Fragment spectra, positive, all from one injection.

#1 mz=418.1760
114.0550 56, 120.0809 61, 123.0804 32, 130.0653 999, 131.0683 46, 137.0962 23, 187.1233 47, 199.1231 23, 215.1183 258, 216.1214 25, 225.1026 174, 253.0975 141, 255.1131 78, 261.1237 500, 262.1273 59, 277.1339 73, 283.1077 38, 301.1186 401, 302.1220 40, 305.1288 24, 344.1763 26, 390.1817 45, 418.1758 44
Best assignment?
Ion C24H24N3O4+, likely [M+H]+ of C24H23N3O4; structure open. Retention time: 367 s.
Annotated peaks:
- 114.0550 = C5H8NO2+
- 130.0653 = C9H8N+
- 187.1233 = C12H15N2+
- 215.1183 = C13H15N2O+
- 225.1026 = C14H13N2O+
- 253.0975 = C15H13N2O2+
- 255.1131 = C15H15N2O2+
- 261.1237 = C14H17N2O3+
- 277.1339 = C18H17N2O+
- 301.1186 = C16H17N2O4+
- 390.1817 = C23H24N3O3+
- 418.1758 = C24H24N3O4+ precursor

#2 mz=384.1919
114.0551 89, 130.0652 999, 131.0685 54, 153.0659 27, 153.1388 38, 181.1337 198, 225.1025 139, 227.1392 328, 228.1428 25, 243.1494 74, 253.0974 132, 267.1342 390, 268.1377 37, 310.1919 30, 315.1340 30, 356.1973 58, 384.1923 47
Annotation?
Ion C21H26N3O4+, likely [M+H]+ of C21H25N3O4; structure open. Retention time: 380 s.
Annotated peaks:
- 114.0551 = C5H8NO2+
- 130.0652 = C9H8N+
- 181.1337 = C10H17N2O+
- 225.1025 = C14H13N2O+
- 227.1392 = C11H19N2O3+
- 243.1494 = C15H19N2O+
- 253.0974 = C15H13N2O2+
- 267.1342 = C13H19N2O4+
- 356.1973 = C20H26N3O3+
- 384.1923 = C21H26N3O4+ precursor

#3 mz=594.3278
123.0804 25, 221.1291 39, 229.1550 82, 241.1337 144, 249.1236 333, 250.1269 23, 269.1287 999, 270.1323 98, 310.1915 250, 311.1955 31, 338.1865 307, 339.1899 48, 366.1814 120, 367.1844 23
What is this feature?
Ion C32H44N5O6+, likely [M+H]+ of C32H43N5O6; structure open. Retention time: 403 s.
Annotated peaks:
- 229.1550 = C11H21N2O3+
- 241.1337 = C15H17N2O+
- 249.1236 = C13H17N2O3+
- 269.1287 = C16H17N2O2+
- 310.1915 = C19H24N3O+
- 338.1865 = C20H24N3O2+
- 366.1814 = C21H24N3O3+

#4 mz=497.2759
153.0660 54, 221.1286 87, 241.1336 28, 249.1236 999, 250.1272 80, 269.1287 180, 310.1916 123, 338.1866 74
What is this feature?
The ion is C27H37N4O5+. Retention time: 418 s.
Annotated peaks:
- 153.0660 = C7H9N2O2+
- 221.1286 = C12H17N2O2+
- 249.1236 = C13H17N2O3+
- 269.1287 = C16H17N2O2+
- 310.1916 = C19H24N3O+
- 338.1866 = C20H24N3O2+

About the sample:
Sample origin: Rhodococcus sp. OK519
MS platform: Q Exactive
Preparation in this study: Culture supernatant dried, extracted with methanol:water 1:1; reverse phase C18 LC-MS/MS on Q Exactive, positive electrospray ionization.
Strain: Rhodococcus sp. OK519
Extract: methanol-water (1:1)
Method: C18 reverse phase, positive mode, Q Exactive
Medium: R2A
Material: culture supernatant
Title: Populus trees 153 microbial isolates
